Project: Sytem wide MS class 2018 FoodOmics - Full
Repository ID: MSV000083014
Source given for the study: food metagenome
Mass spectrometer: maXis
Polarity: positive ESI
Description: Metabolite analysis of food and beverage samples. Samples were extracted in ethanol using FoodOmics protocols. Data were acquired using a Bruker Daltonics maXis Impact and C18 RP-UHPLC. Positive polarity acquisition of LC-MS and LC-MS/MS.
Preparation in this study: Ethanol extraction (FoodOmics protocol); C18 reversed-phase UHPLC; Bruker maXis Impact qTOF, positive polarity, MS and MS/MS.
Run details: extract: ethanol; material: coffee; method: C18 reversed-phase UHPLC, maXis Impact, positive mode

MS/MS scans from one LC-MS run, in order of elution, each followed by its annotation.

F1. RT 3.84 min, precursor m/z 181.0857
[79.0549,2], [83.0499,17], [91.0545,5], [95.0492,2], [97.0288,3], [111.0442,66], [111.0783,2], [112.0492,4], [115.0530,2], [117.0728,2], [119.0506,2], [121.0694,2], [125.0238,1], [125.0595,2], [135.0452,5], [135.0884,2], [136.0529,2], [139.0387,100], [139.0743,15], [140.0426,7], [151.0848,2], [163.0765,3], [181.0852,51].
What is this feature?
Likely formula C10H12O3 ([M+H]+, ion C10H13O3+).

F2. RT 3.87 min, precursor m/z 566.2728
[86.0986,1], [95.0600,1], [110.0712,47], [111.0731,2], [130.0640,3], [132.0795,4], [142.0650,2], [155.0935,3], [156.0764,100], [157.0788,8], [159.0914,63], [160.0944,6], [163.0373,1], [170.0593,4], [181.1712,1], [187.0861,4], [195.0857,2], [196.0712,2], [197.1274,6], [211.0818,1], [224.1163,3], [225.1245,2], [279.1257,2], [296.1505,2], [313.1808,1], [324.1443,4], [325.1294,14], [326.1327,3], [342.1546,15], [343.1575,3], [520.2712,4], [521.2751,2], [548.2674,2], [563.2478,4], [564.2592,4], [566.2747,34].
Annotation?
Likely formula C28H35N7O6 ([M+H]+, ion C28H36N7O6+). Class: Polypeptides.
Candidates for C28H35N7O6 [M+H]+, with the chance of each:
16% CCC(C)C(NC(=O)C1CCC(=O)N1)C(=O)NC(Cc1c[nH]c2ccccc12)C(=O)NC(Cc1cnc[nH]1)C(=O)O (in silico)
6% CC(C)CC(NC(=O)C1CCC(=O)N1)C(=O)NC(Cc1c[nH]c2ccccc12)C(=O)NC(Cc1cnc[nH]1)C(=O)O (in silico)
78% not listed

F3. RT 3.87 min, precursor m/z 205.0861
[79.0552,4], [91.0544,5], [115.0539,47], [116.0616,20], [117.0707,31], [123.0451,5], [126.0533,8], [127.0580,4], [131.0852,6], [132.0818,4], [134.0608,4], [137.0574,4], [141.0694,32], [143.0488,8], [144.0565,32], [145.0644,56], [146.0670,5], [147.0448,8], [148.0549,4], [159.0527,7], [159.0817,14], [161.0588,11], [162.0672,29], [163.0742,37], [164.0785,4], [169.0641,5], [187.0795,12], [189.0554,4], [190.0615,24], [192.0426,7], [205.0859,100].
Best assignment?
Composition C12H13O3+; not identified further.

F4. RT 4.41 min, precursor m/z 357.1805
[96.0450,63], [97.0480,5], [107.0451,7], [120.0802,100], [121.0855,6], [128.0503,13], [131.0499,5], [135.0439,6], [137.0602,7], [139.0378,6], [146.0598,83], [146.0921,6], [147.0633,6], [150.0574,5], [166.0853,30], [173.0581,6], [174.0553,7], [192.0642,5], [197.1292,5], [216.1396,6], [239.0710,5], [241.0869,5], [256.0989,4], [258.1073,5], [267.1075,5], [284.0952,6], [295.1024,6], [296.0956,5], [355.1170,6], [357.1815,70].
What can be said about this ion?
Likely formula C20H24N2O4 ([M+H]+, ion C20H25N2O4+). Class: Carboxylic acids and derivatives.

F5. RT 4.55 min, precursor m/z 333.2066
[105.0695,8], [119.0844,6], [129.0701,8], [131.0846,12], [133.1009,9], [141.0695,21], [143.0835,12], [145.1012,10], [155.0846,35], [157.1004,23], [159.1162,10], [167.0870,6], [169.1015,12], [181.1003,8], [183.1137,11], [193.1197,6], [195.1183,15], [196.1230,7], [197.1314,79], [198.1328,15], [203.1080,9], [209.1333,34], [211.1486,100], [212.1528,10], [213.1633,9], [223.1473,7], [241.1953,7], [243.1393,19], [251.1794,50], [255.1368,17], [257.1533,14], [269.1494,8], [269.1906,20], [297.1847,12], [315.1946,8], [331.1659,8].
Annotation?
Likely formula C20H28O4 ([M+H]+, ion C20H29O4+).
Candidates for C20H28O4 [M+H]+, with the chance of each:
15% CC(C)(O)c1ccc2c(c1)C(O)CC1C(C)(C(=O)O)CCCC21C
7% CC(C)(O)c1ccc2c(c1)CCC1C(C)(C(=O)O)CCC(O)C21C
4% 1beta,7beta-Dihydroxydehydroabietic acid, CC(C)c1ccc2c(c1)C(O)CC1C(C)(C(=O)O)CCC(O)C21C
74% not listed

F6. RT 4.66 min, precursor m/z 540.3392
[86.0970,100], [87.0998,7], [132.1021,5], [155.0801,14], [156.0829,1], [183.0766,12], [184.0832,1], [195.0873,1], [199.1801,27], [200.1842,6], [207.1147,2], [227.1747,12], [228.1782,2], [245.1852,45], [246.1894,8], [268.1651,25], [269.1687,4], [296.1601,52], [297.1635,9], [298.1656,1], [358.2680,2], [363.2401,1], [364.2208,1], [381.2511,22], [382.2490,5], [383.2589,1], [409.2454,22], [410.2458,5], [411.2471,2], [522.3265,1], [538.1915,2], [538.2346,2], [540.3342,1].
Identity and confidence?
Likely formula C26H45N5O7 ([M+H]+, ion C26H46N5O7+). Class: Polypeptides.

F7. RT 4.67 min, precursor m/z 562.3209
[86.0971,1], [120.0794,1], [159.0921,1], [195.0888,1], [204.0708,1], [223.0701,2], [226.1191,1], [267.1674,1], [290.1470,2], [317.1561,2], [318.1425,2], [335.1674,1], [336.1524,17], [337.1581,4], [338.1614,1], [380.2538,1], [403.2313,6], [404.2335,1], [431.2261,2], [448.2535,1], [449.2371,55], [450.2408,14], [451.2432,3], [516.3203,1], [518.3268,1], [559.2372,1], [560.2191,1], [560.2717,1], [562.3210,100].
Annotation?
Likely formula C26H45N5O7 ([M+Na]+, ion C26H45N5NaO7+).

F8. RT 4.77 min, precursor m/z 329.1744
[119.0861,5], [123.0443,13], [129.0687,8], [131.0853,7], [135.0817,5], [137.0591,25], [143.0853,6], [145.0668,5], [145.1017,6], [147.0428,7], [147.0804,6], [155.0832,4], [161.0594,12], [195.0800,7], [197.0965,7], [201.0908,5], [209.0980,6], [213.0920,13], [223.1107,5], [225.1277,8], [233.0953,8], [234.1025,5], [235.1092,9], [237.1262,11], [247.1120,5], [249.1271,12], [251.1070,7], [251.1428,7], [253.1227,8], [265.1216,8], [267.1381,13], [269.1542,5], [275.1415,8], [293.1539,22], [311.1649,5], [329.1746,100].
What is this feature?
Composition C20H25O4+; not identified further.

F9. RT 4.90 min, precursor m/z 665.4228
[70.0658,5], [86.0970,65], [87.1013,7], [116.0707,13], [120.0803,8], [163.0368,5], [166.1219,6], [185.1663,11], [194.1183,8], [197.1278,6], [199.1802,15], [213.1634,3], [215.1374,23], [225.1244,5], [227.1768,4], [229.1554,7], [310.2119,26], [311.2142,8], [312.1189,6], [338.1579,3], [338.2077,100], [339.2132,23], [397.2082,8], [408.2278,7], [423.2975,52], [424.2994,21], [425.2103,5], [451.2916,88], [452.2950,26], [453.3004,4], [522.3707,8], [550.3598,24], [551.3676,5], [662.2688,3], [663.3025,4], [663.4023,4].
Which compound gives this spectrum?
Likely formula C33H56N6O8 ([M+H]+, ion C33H57N6O8+).

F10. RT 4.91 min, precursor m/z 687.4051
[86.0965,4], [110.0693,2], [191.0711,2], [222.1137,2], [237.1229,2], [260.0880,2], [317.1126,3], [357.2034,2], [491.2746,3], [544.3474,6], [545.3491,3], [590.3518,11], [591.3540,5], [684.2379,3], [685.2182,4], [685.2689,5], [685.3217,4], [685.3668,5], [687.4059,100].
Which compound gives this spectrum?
Likely formula C33H56N6O8 ([M+Na]+, ion C33H56N6NaO8+). Another ion of the same compound would help confirm this.

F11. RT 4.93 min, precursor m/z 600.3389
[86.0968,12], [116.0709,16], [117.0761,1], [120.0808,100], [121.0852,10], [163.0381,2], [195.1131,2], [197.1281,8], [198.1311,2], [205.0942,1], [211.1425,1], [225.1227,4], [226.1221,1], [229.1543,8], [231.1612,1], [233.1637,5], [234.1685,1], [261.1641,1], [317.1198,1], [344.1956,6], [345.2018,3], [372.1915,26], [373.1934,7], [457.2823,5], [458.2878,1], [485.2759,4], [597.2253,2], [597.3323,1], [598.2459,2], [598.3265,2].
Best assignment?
Likely formula C31H45N5O7 ([M+H]+, ion C31H46N5O7+). Class: Polypeptides.
Candidates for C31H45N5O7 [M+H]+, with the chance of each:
9% CCC(C)C(NC(=O)C(Cc1ccccc1)NC(=O)C(CC(C)C)NC(=O)C1CCC(=O)N1)C(=O)N1CCCC1C(=O)O (in silico)
7% CCC(C)C(NC(=O)C1CCC(=O)N1)C(=O)NC(Cc1ccccc1)C(=O)NC(C(=O)N1CCCC1C(=O)O)C(C)CC (in silico)
84% not listed

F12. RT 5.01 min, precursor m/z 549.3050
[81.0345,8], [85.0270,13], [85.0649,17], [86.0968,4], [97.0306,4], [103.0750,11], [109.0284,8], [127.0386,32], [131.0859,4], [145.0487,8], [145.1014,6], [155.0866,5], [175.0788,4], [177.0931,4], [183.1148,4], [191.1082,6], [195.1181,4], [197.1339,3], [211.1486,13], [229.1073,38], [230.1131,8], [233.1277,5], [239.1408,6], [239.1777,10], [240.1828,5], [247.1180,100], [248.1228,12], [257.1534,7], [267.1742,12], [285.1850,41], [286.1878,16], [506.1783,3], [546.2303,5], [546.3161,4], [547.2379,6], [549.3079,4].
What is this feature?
Composition C30H45O9+; not identified further. Class: Prenol lipids.
Candidates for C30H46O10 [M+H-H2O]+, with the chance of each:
8% C=C1C2CCC3C4(C)CC(OC5OC(CO)C(O)C(O)C5OC(=O)CC(C)C)CC(C(=O)O)C4CCC3(C2)C1O
6% C=C1C2CCC3C4(C)CC(OC5OC(COC(=O)CC(C)C)C(O)C(O)C5O)CC(C(=O)O)C4CCC3(C2)C1O
86% not listed

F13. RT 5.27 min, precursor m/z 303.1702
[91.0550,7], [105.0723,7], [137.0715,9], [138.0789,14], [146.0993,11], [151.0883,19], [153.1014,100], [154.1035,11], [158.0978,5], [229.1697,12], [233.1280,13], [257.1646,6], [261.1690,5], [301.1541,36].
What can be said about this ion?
Composition C17H23N2O3+; not identified further.

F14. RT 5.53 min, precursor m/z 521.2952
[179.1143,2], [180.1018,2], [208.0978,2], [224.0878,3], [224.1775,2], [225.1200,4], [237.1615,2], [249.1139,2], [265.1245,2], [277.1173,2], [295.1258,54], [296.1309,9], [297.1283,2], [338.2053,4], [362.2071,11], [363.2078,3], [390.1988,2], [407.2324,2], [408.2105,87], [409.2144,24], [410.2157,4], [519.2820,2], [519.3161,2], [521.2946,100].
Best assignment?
Likely formula C24H42N4O7 ([M+Na]+, ion C24H42N4NaO7+). Class: Carboxylic acids and derivatives.

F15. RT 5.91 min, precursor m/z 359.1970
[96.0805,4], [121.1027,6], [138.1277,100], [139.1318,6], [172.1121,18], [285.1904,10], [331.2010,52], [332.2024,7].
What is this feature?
Likely formula C20H26N2O4 ([M+H]+, ion C20H27N2O4+).
